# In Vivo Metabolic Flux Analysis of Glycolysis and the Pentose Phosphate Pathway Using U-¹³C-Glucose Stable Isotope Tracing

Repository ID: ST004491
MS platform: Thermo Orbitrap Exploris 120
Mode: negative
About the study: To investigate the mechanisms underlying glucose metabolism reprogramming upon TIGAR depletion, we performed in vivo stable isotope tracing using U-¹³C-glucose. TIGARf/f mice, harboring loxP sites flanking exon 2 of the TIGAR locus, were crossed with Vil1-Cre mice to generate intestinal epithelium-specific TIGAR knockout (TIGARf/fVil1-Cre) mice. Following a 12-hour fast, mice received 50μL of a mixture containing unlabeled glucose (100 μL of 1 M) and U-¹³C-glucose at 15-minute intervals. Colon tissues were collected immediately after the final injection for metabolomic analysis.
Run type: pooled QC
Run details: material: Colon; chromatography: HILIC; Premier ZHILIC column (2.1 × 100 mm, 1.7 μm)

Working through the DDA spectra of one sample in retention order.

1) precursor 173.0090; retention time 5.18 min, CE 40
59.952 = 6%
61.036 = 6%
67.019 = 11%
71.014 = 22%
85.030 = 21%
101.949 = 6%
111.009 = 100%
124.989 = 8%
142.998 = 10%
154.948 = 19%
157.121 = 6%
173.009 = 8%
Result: C6H5O6-; most likely C6H6O6 as [M-H]-. No structure assigned.
Assigned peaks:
m/z 67.019 C4H3O-
m/z 71.014 C3H3O2-
m/z 85.030 C4H5O2- (C2O4 lost)
m/z 111.009 C5H3O3- (CH2O3 lost)
m/z 142.998 C5H3O5- (CH2O lost)
m/z 173.009 C6H5O6- (precursor)
Possible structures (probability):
Aconitic acid, O=C(O)C=C(CC(=O)O)C(=O)O as [M-H]- 0.30
Citric acid, O=C(O)CC(O)(CC(=O)O)C(=O)O as [M-H-H2O]- 0.06
4-hydroxy-2,6-dioxooxane-4-carboxylic acid, O=C1CC(O)(C(=O)O)CC(=O)O1 as [M-H]- (in silico) 0.04
3,4-dihydroxyhexa-2,4-dienedioic acid, O=C(O)C=C(O)C(O)=CC(=O)O as [M-H]- 0.04
5-oxooxolane-2,3-dicarboxylic acid, O=C1CC(C(=O)O)C(C(=O)O)O1 as [M-H]- 0.04
other 0.52

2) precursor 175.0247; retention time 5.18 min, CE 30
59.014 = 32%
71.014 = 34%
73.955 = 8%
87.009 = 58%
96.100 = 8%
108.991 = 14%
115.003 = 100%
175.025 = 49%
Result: Composition C6H7O6-; not identified further. Class: Dihydrofurans.
Assigned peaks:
m/z 59.014 C2H3O2-
m/z 71.014 C3H3O2-
m/z 87.009 C3H3O3- (C3H4O3 lost)
m/z 115.003 C4H3O4- (C2H4O2 lost)
m/z 175.025 C6H7O6- (precursor)

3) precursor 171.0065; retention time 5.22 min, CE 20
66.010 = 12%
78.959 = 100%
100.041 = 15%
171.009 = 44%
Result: Composition C3H8O6P-; not identified further.
Assigned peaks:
m/z 78.959 O3P- (C3H8O3 lost)

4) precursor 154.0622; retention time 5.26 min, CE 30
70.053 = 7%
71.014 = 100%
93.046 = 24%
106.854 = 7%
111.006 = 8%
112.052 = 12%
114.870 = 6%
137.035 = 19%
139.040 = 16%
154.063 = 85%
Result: Composition C6H8N3O2-; not identified further.
Assigned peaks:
m/z 71.014 C3H3O2- (C3H5N3 lost)
m/z 93.046 C5H5N2- (CH3NO2 lost)
m/z 112.052 C4H6N3O- (C2H2O lost)
m/z 137.035 C6H5N2O2- (NH3 lost)
m/z 154.063 C6H8N3O2- (precursor)

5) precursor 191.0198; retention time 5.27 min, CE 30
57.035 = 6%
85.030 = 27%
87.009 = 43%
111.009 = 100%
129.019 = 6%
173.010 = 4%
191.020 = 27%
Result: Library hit: Citric acid; C6H8O7; [M-H]-; O=C(O)CC(O)(CC(=O)O)C(=O)O.
Assigned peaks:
m/z 57.035 C3H5O-
m/z 85.030 C4H5O2-
m/z 87.009 C3H3O3-
m/z 111.009 C5H3O3- (CH4O4 lost)
m/z 129.019 C5H5O4- (CH2O3 lost)
m/z 173.010 C6H5O6- (H2O lost)
m/z 191.020 C6H7O7- (precursor)

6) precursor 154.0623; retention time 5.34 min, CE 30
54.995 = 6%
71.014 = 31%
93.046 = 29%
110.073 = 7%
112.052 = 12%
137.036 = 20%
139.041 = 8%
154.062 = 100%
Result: Composition C6H8N3O2-; not identified further.
Assigned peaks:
m/z 71.014 C3H3O2- (C3H5N3 lost)
m/z 93.046 C5H5N2- (CH3NO2 lost)
m/z 110.073 C5H8N3- (CO2 lost)
m/z 112.052 C4H6N3O- (C2H2O lost)
m/z 137.036 C6H5N2O2- (NH3 lost)
m/z 154.062 C6H8N3O2- (precursor)

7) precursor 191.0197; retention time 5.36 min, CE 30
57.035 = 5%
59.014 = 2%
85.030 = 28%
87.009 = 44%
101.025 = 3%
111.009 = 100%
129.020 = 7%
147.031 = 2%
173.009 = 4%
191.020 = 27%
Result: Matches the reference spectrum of Citric acid. Formula C6H8O7, ion [M-H]-, structure O=C(O)CC(O)(CC(=O)O)C(=O)O.
Assigned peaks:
m/z 57.035 C3H5O-
m/z 85.030 C4H5O2-
m/z 87.009 C3H3O3-
m/z 101.025 C4H5O3- (C2H2O4 lost)
m/z 111.009 C5H3O3- (CH4O4 lost)
m/z 129.020 C5H5O4- (CH2O3 lost)
m/z 147.031 C5H7O5- (CO2 lost)
m/z 173.009 C6H5O6- (H2O lost)
m/z 191.020 C6H7O7- (precursor)

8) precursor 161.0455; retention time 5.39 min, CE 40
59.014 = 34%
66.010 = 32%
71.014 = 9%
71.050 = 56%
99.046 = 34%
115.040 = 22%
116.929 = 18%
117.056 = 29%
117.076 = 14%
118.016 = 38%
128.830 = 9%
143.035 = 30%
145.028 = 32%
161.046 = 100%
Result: Composition C6H9O5-; not identified further.
Assigned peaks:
m/z 59.014 C2H3O2-
m/z 71.014 C3H3O2- (C3H6O3 lost)
m/z 71.050 C4H7O- (C2H2O4 lost)
m/z 99.046 C5H7O2- (CH2O3 lost)
m/z 115.040 C5H7O3- (CH2O2 lost)
m/z 117.056 C5H9O3- (CO2 lost)
m/z 143.035 C6H7O4- (H2O lost)
m/z 161.046 C6H9O5- (precursor)

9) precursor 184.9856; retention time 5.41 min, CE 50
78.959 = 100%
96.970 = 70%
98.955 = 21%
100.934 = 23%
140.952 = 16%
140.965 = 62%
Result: C3H6O7P-; most likely C3H7O7P as [M-H]-. No structure assigned.
Assigned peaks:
m/z 78.959 O3P-
m/z 96.970 H2O4P- (C3H4O3 lost)
Possible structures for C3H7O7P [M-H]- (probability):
3-phosphoglyceric acid, O=C(O)C(O)COP(=O)(O)O 0.30
2-phosphoglyceric acid, O=C(O)C(CO)OP(=O)(O)O 0.20
phosphono 2,3-dihydroxypropanoate, O=C(OP(=O)(O)O)C(O)CO 0.07
other 0.43

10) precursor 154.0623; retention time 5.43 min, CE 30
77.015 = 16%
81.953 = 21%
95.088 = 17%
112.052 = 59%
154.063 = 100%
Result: Composition C6H8N3O2-; not identified further.
Assigned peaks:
m/z 77.015 C4HN2- (C2H7NO2 lost)
m/z 112.052 C4H6N3O- (C2H2O lost)
m/z 154.063 C6H8N3O2- (precursor)

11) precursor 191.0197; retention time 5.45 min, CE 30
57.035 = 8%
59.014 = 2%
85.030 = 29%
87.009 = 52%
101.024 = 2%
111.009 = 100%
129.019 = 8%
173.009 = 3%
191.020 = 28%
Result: Neutral formula C6H8O7 ([M-H]-); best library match Citric acid, SMILES O=C(O)CC(O)(CC(=O)O)C(=O)O.
Assigned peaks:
m/z 57.035 C3H5O-
m/z 85.030 C4H5O2-
m/z 87.009 C3H3O3-
m/z 101.024 C4H5O3- (C2H2O4 lost)
m/z 111.009 C5H3O3- (CH4O4 lost)
m/z 129.019 C5H5O4- (CH2O3 lost)
m/z 173.009 C6H5O6- (H2O lost)
m/z 191.020 C6H7O7- (precursor)

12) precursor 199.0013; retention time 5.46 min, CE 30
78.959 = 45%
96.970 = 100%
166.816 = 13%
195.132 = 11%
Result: Composition C4H8O7P-; not identified further.
Assigned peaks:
m/z 78.959 O3P-
m/z 96.970 H2O4P-

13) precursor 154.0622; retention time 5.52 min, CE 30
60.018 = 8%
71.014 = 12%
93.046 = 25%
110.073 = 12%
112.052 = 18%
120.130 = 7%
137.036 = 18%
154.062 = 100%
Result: Composition C6H8N3O2-; not identified further.
Assigned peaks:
m/z 71.014 C3H3O2- (C3H5N3 lost)
m/z 93.046 C5H5N2- (CH3NO2 lost)
m/z 110.073 C5H8N3- (CO2 lost)
m/z 112.052 C4H6N3O- (C2H2O lost)
m/z 137.036 C6H5N2O2- (NH3 lost)
m/z 154.062 C6H8N3O2- (precursor)

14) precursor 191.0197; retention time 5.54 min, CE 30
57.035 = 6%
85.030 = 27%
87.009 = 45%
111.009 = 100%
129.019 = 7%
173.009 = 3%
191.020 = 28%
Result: [M-H]- of Citric acid (C6H8O7); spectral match. OC(=O)CC(O)(CC(=O)O)C(=O)O.
Assigned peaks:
m/z 57.035 C3H5O-
m/z 85.030 C4H5O2-
m/z 87.009 C3H3O3-
m/z 111.009 C5H3O3- (CH4O4 lost)
m/z 129.019 C5H5O4- (CH2O3 lost)
m/z 173.009 C6H5O6- (H2O lost)
m/z 191.020 C6H7O7- (precursor)

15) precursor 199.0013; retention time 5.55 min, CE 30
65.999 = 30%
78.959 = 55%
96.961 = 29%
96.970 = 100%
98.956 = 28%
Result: Composition C4H8O7P-; not identified further.
Assigned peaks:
m/z 78.959 O3P-
m/z 96.970 H2O4P-

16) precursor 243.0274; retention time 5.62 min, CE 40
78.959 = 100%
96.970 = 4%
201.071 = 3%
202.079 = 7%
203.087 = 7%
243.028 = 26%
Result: C6H12O8P-; most likely C6H13O8P as [M-H]-. No structure assigned.
Assigned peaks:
m/z 78.959 O3P-
m/z 96.970 H2O4P-
m/z 243.028 C6H12O8P- (precursor)

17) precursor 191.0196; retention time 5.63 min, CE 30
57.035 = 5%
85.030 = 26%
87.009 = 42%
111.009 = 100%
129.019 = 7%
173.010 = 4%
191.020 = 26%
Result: [M-H]- of Citric acid (C6H8O7); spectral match. O=C(O)CC(O)(CC(=O)O)C(=O)O.
Assigned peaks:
m/z 57.035 C3H5O-
m/z 85.030 C4H5O2-
m/z 87.009 C3H3O3-
m/z 111.009 C5H3O3- (CH4O4 lost)
m/z 129.019 C5H5O4- (CH2O3 lost)
m/z 173.010 C6H5O6- (H2O lost)
m/z 191.020 C6H7O7- (precursor)

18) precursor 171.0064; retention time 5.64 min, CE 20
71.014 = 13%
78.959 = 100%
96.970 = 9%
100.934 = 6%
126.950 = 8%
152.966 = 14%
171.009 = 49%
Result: Composition C3H8O6P-; not identified further.
Assigned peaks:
m/z 71.014 C3H3O2- (H5O4P lost)
m/z 78.959 O3P- (C3H8O3 lost)
m/z 96.970 H2O4P- (C3H6O2 lost)

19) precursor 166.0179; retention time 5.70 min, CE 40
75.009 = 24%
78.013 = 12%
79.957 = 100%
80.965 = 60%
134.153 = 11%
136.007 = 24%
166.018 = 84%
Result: Composition C4H8NO4S-; not identified further. Class: Organic sulfonic acids and derivatives.
Assigned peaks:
m/z 75.009 C2H3O3- (C2H5NOS lost)
m/z 80.965 HO3S- (C4H7NO lost)
m/z 136.007 C3H6NO3S- (CH2O lost)
m/z 166.018 C4H8NO4S- (precursor)

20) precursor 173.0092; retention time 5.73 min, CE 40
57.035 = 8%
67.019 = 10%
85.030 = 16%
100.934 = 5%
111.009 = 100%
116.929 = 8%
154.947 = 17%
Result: C6H5O6-; most likely C6H6O6 as [M-H]-. No structure assigned. Class: Carboxylic acids and derivatives.
Assigned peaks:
m/z 57.035 C3H5O-
m/z 67.019 C4H3O-
m/z 85.030 C4H5O2- (C2O4 lost)
m/z 111.009 C5H3O3- (CH2O3 lost)
Possible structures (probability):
Aconitic acid, O=C(O)C=C(CC(=O)O)C(=O)O as [M-H]- 0.30
Citric acid, O=C(O)CC(O)(CC(=O)O)C(=O)O as [M-H-H2O]- 0.06
4-hydroxy-2,6-dioxooxane-4-carboxylic acid, O=C1CC(O)(C(=O)O)CC(=O)O1 as [M-H]- (in silico) 0.04
3,4-dihydroxyhexa-2,4-dienedioic acid, O=C(O)C=C(O)C(O)=CC(=O)O as [M-H]- 0.04
5-oxooxolane-2,3-dicarboxylic acid, O=C1CC(C(=O)O)C(C(=O)O)O1 as [M-H]- 0.04
other 0.52

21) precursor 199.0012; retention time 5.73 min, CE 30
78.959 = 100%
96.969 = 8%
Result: C4H8O7P-; most likely C4H9O7P as [M-H]-. No structure assigned.
Assigned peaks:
m/z 78.959 O3P-
m/z 96.969 H2O4P-
Possible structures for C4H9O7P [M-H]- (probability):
Erythrose 4-phosphate, O=CC(O)C(O)COP(=O)(O)O 0.21
other 0.79

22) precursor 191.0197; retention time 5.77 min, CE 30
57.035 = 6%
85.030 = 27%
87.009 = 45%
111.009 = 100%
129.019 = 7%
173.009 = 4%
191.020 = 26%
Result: Citric acid, C6H8O7, [M-H]-, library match (level 2). SMILES O=C(O)CC(O)(CC(=O)O)C(=O)O.
Assigned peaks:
m/z 57.035 C3H5O-
m/z 85.030 C4H5O2-
m/z 87.009 C3H3O3-
m/z 111.009 C5H3O3- (CH4O4 lost)
m/z 129.019 C5H5O4- (CH2O3 lost)
m/z 173.009 C6H5O6- (H2O lost)
m/z 191.020 C6H7O7- (precursor)
